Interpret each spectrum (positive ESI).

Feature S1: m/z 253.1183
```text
1) 69.0343|8 "C4H5O+"
2) 96.0814|6 "C6H10N+"
3) 119.0858|7 "C9H11+"
4) 122.0601|7 "C7H8NO+"
5) 124.0761|16 "C7H10NO+"
6) 133.1018|7 "C10H13+"
7) 135.0793|8
8) 141.0557|8 "C7H9O3+"
9) 147.0802|9 "C10H11O+"
10) 162.0911|12 "C10H12NO+ loss of C2H5NO3"
11) 164.1066|7 "C10H14NO+ loss of C2H3NO3"
12) 180.1016|12 "C10H14NO2+ loss of C2H3NO2"
13) 191.1181|7 "C11H15N2O+ loss of CH2O3"
14) 197.1159|7
15) 207.0779|9 "C10H11N2O3+ loss of C2H6O"
16) 207.1145|7
17) 208.0974|14 "C11H14NO3+ loss of CH3NO"
18) 209.1298|7 "C11H17N2O2+ loss of CO2"
19) 225.1242|10 "C11H17N2O3+ loss of CO"
20) 235.1091|13 "C12H15N2O3+ loss of H2O"
21) 236.0914|11
22) 253.1191|100 "C12H17N2O4+ (precursor)"
```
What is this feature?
Ion formula C12H17N2O4+; adduct and structure open. Confidence 0.95. Elutes at 1.8 min.
Structure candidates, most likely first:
- Hypoglycin B, C=C1CC1CC(NC(=O)CCC(N)C(=O)O)C(=O)O as [M+H-H2O]+ 0.07
- 3-[4-(2,5-dioxopyrrolidin-3-yl)butyl]pyrrolidine-2,5-dione, O=C1CC(CCCCC2CC(=O)NC2=O)C(=O)N1 as [M+H]+ 0.03
- not listed 0.90

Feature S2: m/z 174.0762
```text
1) 56.0501|7 "C3H6N+"
2) 68.0499|5 "C4H6N+"
3) 82.0292|3
4) 86.0606|22 "C4H8NO+ loss of C3H4O3"
5) 88.0763|9 "C4H10NO+ loss of C3H2O3"
6) 96.0449|31 "C5H6NO+ loss of C2H6O3"
7) 98.0603|6 "C5H8NO+ loss of C2H4O3"
8) 100.0397|15 "C4H6NO2+ loss of C3H6O2"
9) 114.0553|19 "C5H8NO2+ loss of C2H4O2"
10) 118.0651|4
11) 128.0708|100 "C6H10NO2+ loss of CH2O2"
12) 132.0655|59 "C5H10NO3+ loss of C2H2O"
13) 132.0806|11
14) 142.0500|13 "C6H8NO3+ loss of CH4O"
15) 145.0886|3
16) 156.0657|18 "C7H10NO3+ loss of H2O"
17) 159.1043|3
18) 174.0753|7 "C7H12NO4+ (precursor)"
```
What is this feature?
C7H12NO4+; most likely C7H11NO4 as [M+H]+. No structure assigned. Class: Carboxylic acids and derivatives. Confidence 0.99. Elutes at 1.4 min.

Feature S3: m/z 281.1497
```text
1) 104.8674|2
2) 117.0707|2 "C9H9+"
3) 149.0612|2
4) 174.0912|2 "C11H12NO+"
5) 179.1176|2 "C10H15N2O+"
6) 189.0555|2 "C11H9O3+ loss of C3H12N2O"
7) 190.0854|2
8) 192.1020|2 "C11H14NO2+ loss of C3H7NO2"
9) 193.1334|6 "C11H17N2O+ loss of C3H4O3"
10) 200.0701|2
11) 207.1130|2 "C11H15N2O2+ loss of C3H6O2"
12) 219.1488|5 "C13H19N2O+ loss of CH2O3"
13) 235.1080|4 "C12H15N2O3+ loss of C2H6O"
14) 237.1237|2 "C12H17N2O3+ loss of C2H4O"
15) 245.0977|3
16) 245.1284|38 "C14H17N2O2+ loss of 2 H2O"
17) 263.1039|7
18) 263.1391|28 "C14H19N2O3+ loss of H2O"
19) 264.0846|3
20) 266.9969|3
21) 281.1501|100 "C14H21N2O4+ (precursor)"
```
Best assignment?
Ion formula C14H21N2O4+; adduct and structure open. Confidence 0.99. Elutes at 1.5 min.
Structure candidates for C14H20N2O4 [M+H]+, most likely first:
- NCCCC(NC(Cc1ccccc1)C(=O)O)C(=O)O 0.15
- 2,5-bis(propylamino)terephthalic acid, CCCNc1cc(C(=O)O)c(NCCC)cc1C(=O)O 0.09
- not listed 0.76

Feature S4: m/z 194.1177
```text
1) 58.0660|5 "C3H8N+"
2) 72.0818|2 "C4H10N+"
3) 78.8934|2
4) 110.0608|3 "C6H8NO+ loss of C5H8O"
5) 134.0974|6 "C9H12N+ loss of C2H4O2"
6) 135.0442|25 "C8H7O2+ loss of C3H9N"
7) 136.0761|6 "C8H10NO+ loss of C3H6O"
8) 137.0833|2
9) 137.1832|2
10) 138.0917|2 "C8H12NO+ loss of C3H4O"
11) 141.9711|5
12) 148.0761|4 "C9H10NO+ loss of C2H6O"
13) 152.1082|3 "C9H14NO+ loss of C2H2O"
14) 162.0914|15 "C10H12NO+ loss of CH4O"
15) 163.0621|4
16) 166.0870|6 "C9H12NO2+ loss of C2H4"
17) 176.1079|5 "C11H14NO+ loss of H2O"
18) 181.0727|3
19) 194.1188|100 "C11H16NO2+ (precursor)"
```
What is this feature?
Ion formula C11H16NO2+; adduct and structure open. Confidence 0.96. Elutes at 1.7 min.

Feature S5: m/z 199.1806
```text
1) 55.0549|3
2) 69.0702|3
3) 72.0449|5 "C3H6NO+"
4) 74.0971|100 "C4H12N+"
5) 83.0861|7 "C6H11+"
6) 100.0761|31 "C5H10NO+ loss of C6H13N"
7) 111.0446|3
8) 117.1019|2
9) 127.0860|4
10) 128.9512|5
11) 135.0806|2
12) 138.0544|3
13) 153.0532|3
14) 167.0895|8
15) 199.1805|24 "C11H23N2O+ (precursor)"
```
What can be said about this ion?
C11H23N2O+; most likely C11H22N2O as [M+H]+. No structure assigned. Class: Organic carbonic acids and derivatives. Confidence 0.95. Elutes at 1.4 min.
Structure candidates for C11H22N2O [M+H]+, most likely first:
- 3-cyclohexyl-1,1-diethylurea, CCN(CC)C(=O)NC1CCCCC1 0.20
- not listed 0.80

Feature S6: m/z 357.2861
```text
1) 69.0704|3
2) 73.0470|3
3) 74.0971|18 "C4H12N+"
4) 75.1004|3
5) 96.0814|16 "C6H10N+"
6) 113.1076|6 "C6H13N2+"
7) 114.0916|94 "C6H12NO+"
8) 131.1179|24 "C6H15N2O+"
9) 187.0754|3
10) 208.0967|4
11) 209.1649|17 "C12H21N2O+"
12) 219.7615|7
13) 226.1909|5
14) 227.1754|65 "C12H23N2O2+"
15) 244.2020|40 "C12H26N3O2+"
16) 294.0976|3
17) 312.1083|3
18) 322.2484|6
19) 339.1167|3
20) 339.2753|7
21) 340.2592|23
22) 357.2858|100 "C18H37N4O3+ (precursor)"
```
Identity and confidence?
C18H37N4O3+; most likely C18H36N4O3 as [M+H]+. No structure assigned. Confidence 0.97. Elutes at 1.8 min.
Structure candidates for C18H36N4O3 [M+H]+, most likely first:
- NCCCCCC(=O)NCCCCCC(=O)NCCCCCC(N)=O (in silico) 0.21
- not listed 0.79

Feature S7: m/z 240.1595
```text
1) 55.0225|2
2) 82.0652|3 "C5H8N+"
3) 96.0807|4 "C6H10N+"
4) 110.0602|3 "C6H8NO+"
5) 128.0706|5 "C6H10NO2+"
6) 142.0864|17 "C7H12NO2+ loss of C6H10O"
7) 150.0919|4 "C9H12NO+ loss of C4H10O2"
8) 158.1541|3 "C9H20NO+ loss of C4H2O2"
9) 166.0861|3 "C9H12NO2+ loss of C4H10O"
10) 176.1450|3
11) 180.1013|6
12) 194.0813|7
13) 204.1392|6 "C13H18NO+ loss of 2 H2O"
14) 221.7522|7
15) 222.0769|4
16) 222.1120|5
17) 222.1488|10 "C13H20NO2+ loss of H2O"
18) 240.1594|100 "C13H22NO3+ (precursor)"
```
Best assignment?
Ion formula C13H22NO3+; adduct and structure open. Confidence 0.97. Elutes at 1.5 min.

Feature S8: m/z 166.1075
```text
1) 56.0502|7 "C3H6N+"
2) 58.0658|6 "C3H8N+"
3) 59.9711|2
4) 74.0605|7 "C3H8NO+ loss of C3H8O3"
5) 86.0315|2
6) 107.9069|4
7) 110.0607|2
8) 110.0701|2
9) 114.9712|6
10) 118.0865|73 "C5H12NO2+ loss of CH4O2"
11) 120.0809|3
12) 122.0816|6 "C4H12NO3+ loss of C2H4O"
13) 124.0385|3
14) 124.0761|4
15) 137.9866|5
16) 138.0552|3
17) 138.0664|9
18) 138.0917|2
19) 142.9668|11
20) 148.0394|5
21) 148.1109|2
22) 166.1076|100 "C6H16NO4+ (precursor)"
```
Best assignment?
Ion formula C6H16NO4+; adduct and structure open. Confidence 1.00. Elutes at 1.3 min.
Structure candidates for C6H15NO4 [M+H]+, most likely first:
- 2-hydroxy-N,N-bis(2-hydroxyethyl)ethanamine oxide, [O-][N+](CCO)(CCO)CCO 0.45
- not listed 0.55

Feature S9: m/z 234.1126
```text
1) 60.0450|2 "C2H6NO+"
2) 83.0498|4 "C5H7O+"
3) 111.0445|3 "C6H7O2+"
4) 126.0912|2 "C7H12NO+"
5) 128.0710|3 "C6H10NO2+"
6) 161.0962|1
7) 170.0809|2 "C8H12NO3+ loss of C5H4"
8) 173.0832|2
9) 188.1069|36 "C12H14NO+ loss of CH2O2"
10) 190.1227|4 "C12H16NO+ loss of CO2"
11) 202.1073|2
12) 206.1176|3 "C12H16NO2+ loss of CO"
13) 216.1015|11
14) 219.7457|5
15) 234.1128|100 "C13H16NO3+ (precursor)"
```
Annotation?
Ion formula C13H16NO3+; adduct and structure open. Confidence 1.00. Elutes at 1.6 min.

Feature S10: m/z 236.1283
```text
1) 60.9292|4
2) 148.1113|5
3) 159.1043|6
4) 172.1121|34 "C12H14N+ loss of CH2O2 + H2O"
5) 174.1278|10 "C12H16N+ loss of CH2O3"
6) 178.0852|5
7) 190.1221|14
8) 192.1002|6
9) 200.1071|77 "C13H14NO+ loss of 2 H2O"
10) 212.9354|6
11) 218.0796|11
12) 218.1175|84 "C13H16NO2+ loss of H2O"
13) 219.1141|4
14) 220.0005|15
15) 236.1283|100 "C13H18NO3+ (precursor)"
```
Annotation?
C13H18NO3+; most likely C13H17NO3 as [M+H]+. No structure assigned. Confidence 0.90. Elutes at 1.5 min.
Structure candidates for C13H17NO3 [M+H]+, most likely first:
- Virosine B, O=C1C=C2CC3C(O)CC2(O1)C1CCCCN31 0.08
- O=C1C=C2CC(O)C3CC2(O1)C1CCCCN31 0.04
- not listed 0.88

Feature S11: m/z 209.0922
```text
1) 121.0652|1 "C8H9O+ loss of C2H4N2O2"
2) 127.9641|1
3) 148.0758|1 "C9H10NO+ loss of CH3NO2"
4) 149.0963|2
5) 163.0876|1 "C9H11N2O+ loss of CH2O2"
6) 177.1016|2
7) 181.0607|2 "C8H9N2O3+ loss of C2H4"
8) 181.0982|1 "C9H13N2O2+ loss of CO"
9) 191.0821|21 "C10H11N2O2+ loss of H2O"
10) 191.1172|6
11) 203.9377|3
12) 209.0923|100 "C10H13N2O3+ (precursor)"
```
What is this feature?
Ion formula C10H13N2O3+; adduct and structure open. Confidence 1.00. Elutes at 1.4 min.
Structure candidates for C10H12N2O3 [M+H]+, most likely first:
- Allobarbital, C=CCC1(CC=C)C(=O)NC(=O)NC1=O 0.35
- not listed 0.65

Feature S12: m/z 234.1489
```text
1) 58.0658|26 "C3H8N+"
2) 59.0736|3
3) 60.0815|11 "C3H10N+"
4) 73.0290|2 "C3H5O2+"
5) 84.0448|4 "C4H6NO+"
6) 125.0600|2 "C7H9O2+"
7) 126.0549|3 "C6H8NO2+"
8) 127.0751|2 "C7H11O2+"
9) 128.0710|2 "C6H10NO2+"
10) 129.0701|30 "C10H9+"
11) 131.0855|3 "C10H11+"
12) 142.0865|2 "C7H12NO2+ loss of C7H8"
13) 147.0809|2 "C10H11O+ loss of C4H9NO"
14) 157.0646|9 "C11H9O+ loss of C3H11NO"
15) 159.1021|2
16) 170.0805|2
17) 175.0757|4 "C11H11O2+ loss of C3H9N"
18) 184.0936|2
19) 188.1072|3 "C12H14NO+ loss of C2H6O"
20) 188.1434|2 "C13H18N+ loss of CH2O2"
21) 206.1165|3
22) 234.1487|100 "C14H20NO2+ (precursor)"
```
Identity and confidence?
Ion formula C14H20NO2+; adduct and structure open. Confidence 1.00. Elutes at 1.7 min.

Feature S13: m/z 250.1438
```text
1) 98.0599|4 "C5H8NO+"
2) 124.0760|32 "C7H10NO+"
3) 150.0556|3 "C8H8NO2+"
4) 160.1120|3 "C11H14N+ loss of C3H6O3"
5) 190.1226|4 "C12H16NO+ loss of C2H4O2"
6) 204.1012|5
7) 222.1116|4
8) 232.0623|3
9) 232.0966|8
10) 232.1538|15
11) 250.1438|100 "C14H20NO3+ (precursor)"
```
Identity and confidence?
Ion formula C14H20NO3+; adduct and structure open. Confidence 0.91. Elutes at 1.5 min.

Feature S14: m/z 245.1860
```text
1) 55.0549|5 "C4H7+"
2) 83.0860|6 "C6H11+"
3) 100.1125|100 "C6H14N+"
4) 101.0602|2
5) 111.0443|2
6) 117.1389|6 "C6H17N2+"
7) 144.0656|5 "C6H10NO3+"
8) 203.1026|3
9) 209.1649|13 "C12H21N2O+ loss of 2 H2O"
10) 210.1489|4
11) 227.1755|7 "C12H23N2O2+ loss of H2O"
12) 245.1863|44 "C12H25N2O3+ (precursor)"
```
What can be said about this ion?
C12H25N2O3+; most likely C12H24N2O3 as [M+H]+. No structure assigned. Confidence 0.99. Elutes at 1.3 min.
Structure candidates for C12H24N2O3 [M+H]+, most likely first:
- 6-(6-aminohexylamino)-6-oxohexanoic acid, NCCCCCCNC(=O)CCCCC(=O)O (in silico) 0.22
- not listed 0.78

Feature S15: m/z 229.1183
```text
1) 60.0451|5 "C2H6NO+"
2) 70.0659|8 "C4H8N+"
3) 82.0657|39 "C5H8N+"
4) 83.0610|5 "C4H7N2+"
5) 86.0605|6 "C4H8NO+"
6) 109.0763|25 "C6H9N2+"
7) 110.0603|100 "C6H8NO+"
8) 111.0442|8 "C6H7O2+"
9) 114.0554|5 "C5H8NO2+"
10) 116.0707|10 "C5H10NO2+"
11) 124.0764|4
12) 125.0709|21 "C6H9N2O+"
13) 127.0868|51 "C6H11N2O+"
14) 128.0708|24 "C6H10NO2+"
15) 151.0867|47 "C8H11N2O+ loss of C2H6O3"
16) 152.0706|35 "C8H10NO2+ loss of C2H7NO2"
17) 167.0817|4 "C8H11N2O2+ loss of C2H6O2"
18) 169.0972|75 "C8H13N2O2+ loss of C2H4O2"
19) 186.9535|6
20) 187.1085|5 "C8H15N2O3+ loss of C2H2O"
21) 211.1076|22 "C10H15N2O3+ loss of H2O"
22) 219.9867|5
```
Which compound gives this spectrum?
Ion formula C10H17N2O4+; adduct and structure open. Confidence 1.00. Elutes at 1.7 min.

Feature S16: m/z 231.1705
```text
1) 55.0548|6 "C4H7+"
2) 83.0496|6 "C5H7O+"
3) 110.0601|10 "C6H8NO+"
4) 114.0916|100 "C6H12NO+"
5) 131.0858|4
6) 131.1181|27 "C6H15N2O+"
7) 150.9152|3
8) 153.0658|3
9) 185.0596|4
10) 185.0962|6
11) 186.0912|3
12) 188.1066|4
13) 202.1227|11
14) 213.1607|22 "C11H21N2O2+ loss of H2O"
15) 214.1438|16 "C11H20NO3+ loss of NH3"
16) 231.1728|5 "C11H23N2O3+ (precursor)"
```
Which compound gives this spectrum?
Ion formula C11H23N2O3+; adduct and structure open. Confidence 0.96. Elutes at 1.8 min.
Structure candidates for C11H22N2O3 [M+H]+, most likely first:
- 6-(5-hydroxypentanoylamino)hexanamide, NC(=O)CCCCCNC(=O)CCCCO 0.24
- not listed 0.76

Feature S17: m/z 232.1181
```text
1) 75.0446|11 "C3H7O2+"
2) 83.0495|9 "C5H7O+"
3) 84.0449|9 "C4H6NO+"
4) 96.0449|10 "C5H6NO+"
5) 98.0605|94 "C5H8NO+"
6) 99.0442|6 "C5H7O2+"
7) 111.0439|11 "C6H7O2+"
8) 112.0751|6 "C6H10NO+"
9) 119.9422|5
10) 120.9930|5
11) 122.0601|6 "C7H8NO+"
12) 125.0598|7 "C7H9O2+"
13) 126.0551|7 "C6H8NO2+"
14) 128.0704|8 "C6H10NO2+"
15) 138.0547|10 "C7H8NO2+ loss of C3H10O3"
16) 140.0707|100 "C7H10NO2+ loss of C3H8O3"
17) 166.9949|9
18) 174.1272|10
19) 182.9896|6
20) 188.0707|6
21) 209.0415|6
```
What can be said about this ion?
Ion formula C10H18NO5+; adduct and structure open. Confidence 0.99. Elutes at 1.6 min.

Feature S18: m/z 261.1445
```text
1) 60.0452|5 "C2H6NO+"
2) 82.0656|21 "C5H8N+"
3) 83.0608|5 "C4H7N2+"
4) 96.0449|4 "C5H6NO+"
5) 109.0763|19 "C6H9N2+"
6) 110.0603|91 "C6H8NO+"
7) 111.0443|7 "C6H7O2+"
8) 124.0759|5 "C7H10NO+"
9) 125.0710|46 "C6H9N2O+"
10) 127.0867|42 "C6H11N2O+"
11) 128.0710|21 "C6H10NO2+"
12) 151.0867|53 "C8H11N2O+"
13) 152.0706|41 "C8H10NO2+"
14) 167.0816|29 "C8H11N2O2+ loss of C3H10O3"
15) 169.0972|100 "C8H13N2O2+ loss of C3H8O3"
16) 193.0975|5 "C10H13N2O2+ loss of CH8O3"
17) 194.9408|5
18) 201.1030|8
19) 211.1077|78 "C10H15N2O3+ loss of CH6O2"
20) 229.0967|18
21) 229.1188|23 "C10H17N2O4+ loss of CH4O"
22) 243.1130|6
```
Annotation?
C11H21N2O5+; most likely C11H20N2O5 as [M+H]+. No structure assigned. Class: Organooxygen compounds. Confidence 0.99. Elutes at 1.6 min.

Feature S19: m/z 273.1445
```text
1) 82.0654|8 "C5H8N+"
2) 88.0764|31 "C4H10NO+"
3) 95.0494|6 "C6H7O+"
4) 110.0607|32 "C6H8NO+"
5) 125.0707|5 "C6H9N2O+"
6) 140.0712|9 "C7H10NO2+"
7) 151.0866|7 "C8H11N2O+"
8) 162.8794|5
9) 169.0974|13 "C8H13N2O2+"
10) 182.0815|12 "C9H12NO3+ loss of C3H9NO2"
11) 186.1122|8 "C9H16NO3+ loss of C3H5NO2"
12) 213.1232|24 "C10H17N2O3+ loss of C2H4O2"
13) 214.1074|47 "C10H16NO4+ loss of C2H5NO"
14) 224.1669|8
15) 231.1343|100 "C10H19N2O4+ loss of C2H2O"
16) 255.1333|6
```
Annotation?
Ion formula C12H21N2O5+; adduct and structure open. Confidence 0.99. Elutes at 1.3 min.

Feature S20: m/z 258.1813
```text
1) 69.0705|2
2) 71.0861|2
3) 72.0814|3
4) 96.0812|13 "C6H10N+"
5) 100.0762|6 "C5H10NO+"
6) 111.0444|5 "C6H7O2+"
7) 114.0916|100 "C6H12NO+"
8) 128.0707|13 "C6H10NO2+"
9) 131.1180|7 "C6H15N2O+"
10) 178.1230|3
11) 206.1179|8
12) 213.1597|3
13) 224.1279|11
14) 241.1546|13 "C12H21N2O3+ loss of NH3"
15) 258.1788|2
```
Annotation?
C12H24N3O3+; most likely C12H23N3O3 as [M+H]+. No structure assigned. Confidence 0.97. Elutes at 1.7 min.
Structure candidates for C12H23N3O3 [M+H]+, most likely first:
- NC(=O)CCCCCNC(=O)CCCCC(N)=O (in silico) 0.18
- not listed 0.82

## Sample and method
Source given for the study: environmental samples
Acquired on: Q Exactive HF
Preparation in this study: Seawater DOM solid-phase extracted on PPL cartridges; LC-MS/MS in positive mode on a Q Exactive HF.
Method: LC-MS/MS positive mode, Q Exactive HF
Setting: incubation experiment E1
Material: seawater dissolved organic matter
Extract: PPL solid-phase extraction
Project: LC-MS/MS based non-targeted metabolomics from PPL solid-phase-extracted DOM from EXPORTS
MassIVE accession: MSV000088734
